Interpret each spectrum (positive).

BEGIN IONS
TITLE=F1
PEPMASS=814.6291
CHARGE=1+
184.0724 100 C5H15NO4P+
185.0757 21
86.0956 11 C5H12N+
124.9990 7 C2H6O4P+
186.0770 7
END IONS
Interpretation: Fragments are those of a phosphatidylcholine. Mass fits PC 38:2, C46H88NO8P, as [M+H]+. Eluted at 13.4 min.

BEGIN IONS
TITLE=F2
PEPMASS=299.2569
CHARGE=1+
57.0694 100 C4H9+
104.1061 66
71.0849 62 C5H11+
95.0847 37 C7H11+
85.1004 30 C6H13+
81.0691 29 C6H9+
57.0330 23 C3H5O+
69.0693 23 C5H9+
268.9767 22
285.0083 21
150.0486 21
67.0536 20 C5H7+
299.2563 19 precursor
55.0538 18 C4H7+
109.1004 15 C8H13+
83.0851 13 C6H11+
97.1004 12 C7H13+
159.0538 12
END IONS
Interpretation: Composition C18H35O3+; not identified further. (p = 0.99). Eluted at 13.4 min.

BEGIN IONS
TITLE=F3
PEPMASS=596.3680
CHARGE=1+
184.0724 100 C5H15NO4P+
104.1061 81 C5H14NO+
86.0956 20 C5H12N+
60.0802 8 C3H10N+
124.9990 7 C2H6O4P+
596.3712 7 precursor
END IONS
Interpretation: [M+H]+ of LPC 24:6, C32H54NO7P (rule-based lipid annotation). Double-bond position and branching are not determined. Eluted at 13.3 min.

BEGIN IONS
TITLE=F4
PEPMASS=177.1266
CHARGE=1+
119.0846 100 C9H11+
177.1263 90 precursor
137.0951 86 C9H13O+
84.9589 58
91.0534 49 C7H7+
105.0690 40 C8H9+
133.1002 39 C10H13+
161.0950 26 C11H13O+
149.1315 24 C11H17+
135.0793 24 C9H11O+
93.0690 17 C7H9+
117.0689 16 C9H9+
134.1079 14 C10H14+•
149.0951 14 C10H13O+
122.0717 14 C8H10O+•
79.0534 13 C6H7+
56.9642 12
121.1001 12 C9H13+
END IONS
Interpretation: Composition C12H17O+; not identified further. (p = 0.98). Eluted at 13.4 min.

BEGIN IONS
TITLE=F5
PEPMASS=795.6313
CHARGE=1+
612.5659 100
86.0954 89 C5H12N+
146.9804 73 C2H5NaO4P+
736.5571 40 C41H80NNaO6P+
104.1058 29 C5H14NO+
795.6347 14 precursor
71.0721 11
184.0716 10
364.3549 6 C24H46NO+
572.5705 5
81.0687 5 C6H9+
56.0489 5 C3H6N+
95.0845 4 C7H11+
67.0537 4
79.0534 3
83.0847 3
68.0610 3
69.0693 3
END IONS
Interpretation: Ion C44H89N2NaO6P+, likely [M+Na]+ of C44H89N2O6P; structure open. (p = 0.92). Eluted at 13.4 min.

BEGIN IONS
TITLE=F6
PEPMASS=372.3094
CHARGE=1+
95.0847 100 C7H11+
81.0692 96 C6H9+
67.0537 66
109.1003 59 C8H13+
263.2357 58 C18H31O+
245.2251 57 C18H29+
69.0693 33
337.2725 32
123.1160 32 C9H15+
83.0848 27 C6H11+
93.0691 27 C7H9+
91.0564 26
121.1004 26 C9H13+
73.0461 26
133.1002 24 C10H13+
161.1314 22 C12H17+
135.1160 21 C10H15+
163.1474 21 C12H19+
END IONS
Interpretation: C21H38O4, [M+NH4]+: MG 18:2 or an isomer (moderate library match). Eluted at 13.4 min.

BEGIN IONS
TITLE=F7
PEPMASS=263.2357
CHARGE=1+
81.0692 100 C6H9+
67.0537 83 C5H7+
95.0848 81 C7H11+
96.0881 54
82.0725 52
109.1003 36 C8H13+
68.0570 32
110.1037 30
93.0691 24 C7H9+
55.0538 23 C4H7+
246.2289 23
69.0693 21 C5H9+
57.0694 18 C4H9+
79.0536 18 C6H7+
123.1159 14 C9H15+
124.1193 13
83.0848 12 C6H11+
91.0535 12 C7H7+
END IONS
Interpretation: Composition C18H31O+; not identified further. (p = 1.00) May be an in-source fragment of F6. Eluted at 13.4 min.

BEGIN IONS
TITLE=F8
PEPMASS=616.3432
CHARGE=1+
313.2719 100 C19H37O3+
86.0591 17 C4H8NO+
104.1059 16 C5H14NO+
262.2510 14 C18H32N+
140.0697 10 C7H10NO2+
188.0903 10 C8H14NO4+
152.0694 9 C8H10NO2+
57.0694 8 C4H9+
170.0802 8 C8H12NO3+
86.0955 8 C5H12N+
433.2906 8 C26H41O5+
110.0589 7 C6H8NO+
95.0847 6 C7H11+
71.0849 5 C5H11+
58.0647 5 C3H8N+
134.0589 4 C8H8NO+
97.0274 4 C5H5O2+
57.0330 4 C3H5O+
END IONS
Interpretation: Ion C27H55NO12P+, likely [M+H]+ of C27H54NO12P; structure open. Likely class: Glycerophospholipids. (p = 0.93). Eluted at 13.2 min.

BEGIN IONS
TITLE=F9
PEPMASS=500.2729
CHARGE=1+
457.2300 100 C21H39NaO7P+
184.0719 35
186.0764 34
337.2720 24 C21H37O3+
439.2196 23 C21H37NaO6P+
120.9649 18
185.0751 18
195.0014 15 C3H9NaO6P+
187.0796 14
500.2724 12 precursor
104.1059 9 C5H14NO+
86.0954 6 C5H12N+
377.2643 6 C21H38NaO4+
145.9965 5 C2H6NNaO3P+
176.9910 5 C3H7NaO5P+
188.0813 5
240.0974 5
164.0066 5 C2H8NNaO4P+
END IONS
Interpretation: [M+Na]+ of LPE 18:2, C23H44NO7P. (p = 0.91). Eluted at 13.1 min.

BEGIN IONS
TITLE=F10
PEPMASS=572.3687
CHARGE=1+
184.0724 100 C5H15NO4P+
104.1063 72 C5H14NO+
185.0757 21
86.0958 17 C5H12N+
105.1097 13
124.9991 7 C2H6O4P+
60.0804 6 C3H10N+
555.3614 4
87.0992 3
END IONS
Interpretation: Level 3: LPC 22:4 | C30H54NO7P | [M+H]+. Eluted at 13.3 min.

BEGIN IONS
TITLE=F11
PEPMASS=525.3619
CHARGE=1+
104.1063 100 C5H14NO+
184.0724 96 C5H15NO4P+
186.0768 64 C11H10N2O+•
185.0757 53
105.1097 42
525.3616 24 precursor
86.0958 23 C5H12N+
187.0799 14
106.1112 11
87.0992 10
507.3512 9 C25H52N2O6P+
60.0804 9 C3H10N+
124.9991 7 C2H6O4P+
127.0034 4
END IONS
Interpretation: Ion C25H54N2O7P+; neutral C25H53N2O7P, RDBE 1; structure open. Eluted at 13.3 min.

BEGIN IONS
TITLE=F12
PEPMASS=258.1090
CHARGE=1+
104.1061 100 C5H14NO+
124.9989 24 C2H6O4P+
86.0956 18 C5H12N+
184.0725 13 C5H15NO4P+
60.0803 7 C3H10N+
258.1093 5 precursor
END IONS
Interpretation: Composition C8H21NO6P+; not identified further. Likely class: Glycerophospholipids. (p = 1.00). Eluted at 13.2 min.

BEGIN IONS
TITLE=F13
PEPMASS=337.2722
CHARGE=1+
69.0692 100 C5H9+
83.0847 79 C6H11+
55.0537 70 C4H7+
95.0846 60 C7H11+
81.0691 55 C6H9+
57.0329 47 C3H5O+
97.1003 47 C7H13+
57.0693 43 C4H9+
67.0536 39 C5H7+
121.1002 34 C9H13+
109.1002 31 C8H13+
93.0690 26 C7H9+
135.1158 25 C10H15+
71.0848 22 C5H11+
107.0846 17 C8H11+
79.0534 13 C6H7+
111.1158 13 C8H15+
149.1315 12 C11H17+
END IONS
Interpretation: Composition C21H37O3+; not identified further. (p = 1.00). Eluted at 13.4 min.

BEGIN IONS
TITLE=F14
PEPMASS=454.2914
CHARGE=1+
313.2723 100 C19H37O3+
57.0694 39 C4H9+
71.0849 33 C5H11+
85.1004 28 C6H13+
89.0589 20 C4H9O2+
104.1062 18 C5H14NO+
133.0849 12 C6H13O3+
95.0848 10 C7H11+
62.0595 10 C2H8NO+
282.2787 8
69.0692 6 C5H9+
184.0722 6 C5H15NO4P+
81.0692 5 C6H9+
83.0847 4 C6H11+
109.1013 4 C8H13+
123.1163 4
239.1474 4
63.0783 4
END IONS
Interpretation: Composition C21H45NO7P+; not identified further. Likely class: Glycerophospholipids. (p = 1.00). Eluted at 13.1 min.

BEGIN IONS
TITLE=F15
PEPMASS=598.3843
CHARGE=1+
184.0725 100 C5H15NO4P+
104.1064 70 C5H14NO+
86.0959 18 C5H12N+
255.2307 14 C16H31O2+
598.3835 7 precursor
124.9991 7 C2H6O4P+
60.0805 6 C3H10N+
END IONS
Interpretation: [M+H]+ of LPC 24:5, C32H56NO7P (rule-based lipid annotation). Eluted at 13.4 min.

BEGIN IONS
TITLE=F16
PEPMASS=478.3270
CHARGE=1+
86.0955 100 C5H12N+
87.0989 31
163.0141 26 C5H8O4P+
104.1059 24 C5H14NO+
124.9987 22 C2H6O4P+
421.2597 21
339.2867 13 C21H39O3+
184.0720 13 C5H15NO4P+
57.0693 11 C4H9+
164.0174 10
165.0186 9
71.0722 8
71.0847 7 C5H11+
181.0248 6 C5H10O5P+
420.2578 6
127.0032 5
95.0847 5 C7H11+
126.0022 5
END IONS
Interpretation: Composition C24H49NO6P+; not identified further. (p = 0.99). Eluted at 13.2 min.

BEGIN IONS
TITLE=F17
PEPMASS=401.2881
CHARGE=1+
57.0694 100 C4H9+
71.0849 66 C5H11+
95.0848 61 C7H11+
81.0328 46 C5H5O+
69.0329 45 C4H5O+
81.0692 41 C6H9+
85.1004 41 C6H13+
85.0277 38 C4H5O2+
97.0277 37 C5H5O2+
83.0848 33 C6H11+
109.1003 28 C8H13+
109.0275 28
127.0380 27 C6H7O3+
67.0537 19 C5H7+
69.0693 19 C5H9+
97.1003 17 C7H13+
239.2356 13 C16H31O+
123.1159 11 C9H15+
END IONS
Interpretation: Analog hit: Ascorbyl palmitate | CCCCCCCCCCCCCCCC(=O)OCC(O)C1OC(=O)C(O)=C1O | [M+H]+ | delta -13.9793 | +H2 -O. So [M+H]+ of C22H40O6. Likely change: a carbonyl reduced to CH2. The formula is firmer than the structure. Eluted at 13.3 min.

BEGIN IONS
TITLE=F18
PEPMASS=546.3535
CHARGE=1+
184.0724 100 C5H15NO4P+
185.0759 29
186.0768 22
86.0956 12 C5H12N+
104.1062 10 C5H14NO+
264.2689 6
124.9992 5 C2H6O4P+
60.0804 4
87.0993 4
END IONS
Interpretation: [M+H]+ of LPC 20:3, C28H52NO7P (rule-based lipid annotation). Eluted at 13.1 min.

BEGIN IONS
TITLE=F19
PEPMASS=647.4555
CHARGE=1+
647.4553 100 precursor
57.0694 53 C4H9+
291.1131 40 C16H20O3P+
347.1754 33 C20H28O3P+
441.2891 33
147.1161 31 C11H15+
104.1062 21
235.0515 16
184.0715 10
218.2500 6
600.4029 6
73.8940 5
END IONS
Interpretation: Ion C42H64O3P+, likely [M+H]+ of C42H63O3P; structure open. (p = 0.92). Eluted at 13.2 min.
Chance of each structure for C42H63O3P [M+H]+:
- Irgafos 168, CC(C)(C)c1ccc(OP(Oc2ccc(C(C)(C)C)cc2C(C)(C)C)Oc2ccc(C(C)(C)C)cc2C(C)(C)C)c(C(C)(C)C)c1, p=30%
- tris(3,5-ditert-butylphenyl) phosphite, CC(C)(C)c1cc(OP(Oc2cc(C(C)(C)C)cc(C(C)(C)C)c2)Oc2cc(C(C)(C)C)cc(C(C)(C)C)c2)cc(C(C)(C)C)c1, p=7%
- something else, p=63%

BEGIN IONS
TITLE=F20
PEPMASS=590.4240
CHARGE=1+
89.0589 100
133.0849 67
71.0849 44 C5H11+
291.2306 36 C19H31O2+
85.1004 27 C6H13+
247.2042 26 C17H27O+
121.0638 23 C8H9O+
57.0694 22 C4H9+
165.0898 16 C10H13O2+
177.1109 16
104.1061 12
87.0432 10 C4H7O2+
147.0789 6 C10H11O+
221.1362 4
86.0956 4
209.1160 4 C12H17O3+
131.0692 4 C6H11O3+
447.2567 4 C22H39O9+
END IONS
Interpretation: Composition C31H60NO9+; not identified further. Likely class: Phenol ethers. (p = 1.00). Eluted at 13.2 min.

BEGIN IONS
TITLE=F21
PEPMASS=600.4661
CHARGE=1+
89.0589 100 C4H9O2+
133.0848 67 C6H13O3+
104.1061 24
177.1111 19 C8H17O4+
415.2494 9 C18H39O10+
264.2665 9 C18H34N+
57.0693 7 C4H9+
87.0435 6 C4H7O2+
378.3711 5
221.1379 5
184.0723 5
69.0695 4 C5H9+
71.0849 4
95.0848 4
93.0691 4
81.0692 4
105.1097 3
349.1364 3
END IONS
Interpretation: Composition C30H66NO10+; not identified further. Likely class: Organooxygen compounds. (p = 0.99). Eluted at 13.1 min.

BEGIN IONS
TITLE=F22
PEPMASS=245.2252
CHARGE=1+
245.2255 100 precursor
133.1006 62 C10H13+
95.0851 61 C7H11+
81.0695 57 C6H9+
93.0694 56 C7H9+
161.1319 55 C12H17+
121.1007 50 C9H13+
67.0539 47 C5H7+
91.0538 47 C7H7+
147.1163 42 C11H15+
119.0850 42 C9H11+
79.0539 38 C6H7+
107.0851 37 C8H11+
175.1475 33 C13H19+
105.0694 32 C8H9+
69.0696 27 C5H9+
163.1476 26 C12H19+
109.1007 20 C8H13+
END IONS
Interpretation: Composition C18H29+; not identified further. (p = 1.00). Eluted at 13.4 min.

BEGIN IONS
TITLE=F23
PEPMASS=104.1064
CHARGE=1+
104.1061 100 precursor
60.0803 98 C3H10N+
58.0647 52 C3H8N+
59.0724 8
END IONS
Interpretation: Composition C5H14NO+; not identified further. Likely class: Organonitrogen compounds. Possibly formed in the source. (p = 1.00). Eluted at 13.3 min.

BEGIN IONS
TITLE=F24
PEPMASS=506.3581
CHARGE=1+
104.1064 100 C5H14NO+
86.0959 53 C5H12N+
184.0725 46 C5H15NO4P+
124.9991 33 C2H6O4P+
181.0252 24 C5H10O5P+
105.1098 23
240.0986 17 C8H19NO5P+
87.0992 11
60.0804 11 C3H10N+
185.0758 10
241.1019 8
182.0287 6
71.0725 4
END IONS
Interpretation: [M+H]+ of LPC O-18:2, C26H52NO6P. (p = 0.92). Eluted at 13.5 min.

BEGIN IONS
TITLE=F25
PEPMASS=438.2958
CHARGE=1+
266.2831 100 C18H36N+
284.2937 36
438.2963 10 precursor
420.2859 10
84.0802 10 C5H10N+
364.2600 5
END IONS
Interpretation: Lipid LPE O-16:1 (C21H44NO6P, [M+H]+), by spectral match. Eluted at 13.4 min.

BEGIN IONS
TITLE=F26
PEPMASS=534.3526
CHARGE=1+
104.1062 100 C5H14NO+
184.0724 34 C5H15NO4P+
86.0956 28 C5H12N+
105.1097 5
504.3432 5
60.0803 4 C3H10N+
534.3594 4
124.9989 4
240.0986 4
475.2192 3
END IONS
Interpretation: Level 3: LPC 19:2 | C27H52NO7P | [M+H]+. The chain is known only by its carbons and double bonds. Eluted at 13.3 min.

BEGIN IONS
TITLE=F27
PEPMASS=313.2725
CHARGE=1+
57.0694 100 C4H9+
71.0849 58 C5H11+
313.2728 41 precursor
57.0330 32 C3H5O+
95.0847 31 C7H11+
85.1004 31 C6H13+
299.0610 24
81.0691 22 C6H9+
83.0848 17 C6H11+
69.0692 16 C5H9+
109.1003 14 C8H13+
67.0536 13 C5H7+
55.0538 12 C4H7+
97.1003 11 C7H13+
283.0293 9
89.0589 6
123.1159 5 C9H15+
257.2466 5
END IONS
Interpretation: Composition C19H37O3+; not identified further. Possibly formed in the source. (p = 1.00). Eluted at 13.1 min.

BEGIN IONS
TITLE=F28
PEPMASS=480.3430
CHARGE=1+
104.1063 100 C5H14NO+
86.0958 53 C5H12N+
184.0724 47 C5H15NO4P+
124.9991 34 C2H6O4P+
105.1097 25
181.0251 24 C5H10O5P+
240.0984 16 C8H19NO5P+
87.0992 13
185.0758 12
60.0804 11 C3H10N+
241.1017 8
182.0286 7
126.0026 3
71.0725 3
END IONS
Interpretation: Composition C24H51NO6P+; not identified further. (p = 1.00). Eluted at 13.4 min.

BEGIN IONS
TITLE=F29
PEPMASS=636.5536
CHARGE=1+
339.2875 100 C21H39O3+
337.2719 83 C21H37O3+
95.0846 46 C7H11+
81.0691 42 C6H9+
601.5166 42 C39H69O4+
69.0692 34 C5H9+
83.0847 32 C6H11+
67.0536 27 C5H7+
97.1003 24 C7H13+
184.0722 23 C9H12O4+•
109.1002 23 C8H13+
121.1001 20 C9H13+
55.0537 17 C4H7+
104.1058 16
147.0459 15
135.1158 14 C10H15+
263.2348 13 C18H31O+
123.1157 12 C9H15+
END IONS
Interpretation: Composition C39H74NO5+; not identified further. (p = 1.00). Eluted at 13.4 min.

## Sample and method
Organism or sample type: Homo sapiens
Instrument: Orbitrap Fusion Lumos
Preparation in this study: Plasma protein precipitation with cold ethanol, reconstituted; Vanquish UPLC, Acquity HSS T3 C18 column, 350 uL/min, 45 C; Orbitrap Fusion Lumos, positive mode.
Sample metadata: extract: cold ethanol protein precipitation; material: plasma (NIST SRM 1950); method: C18 HSS T3, positive mode
Study: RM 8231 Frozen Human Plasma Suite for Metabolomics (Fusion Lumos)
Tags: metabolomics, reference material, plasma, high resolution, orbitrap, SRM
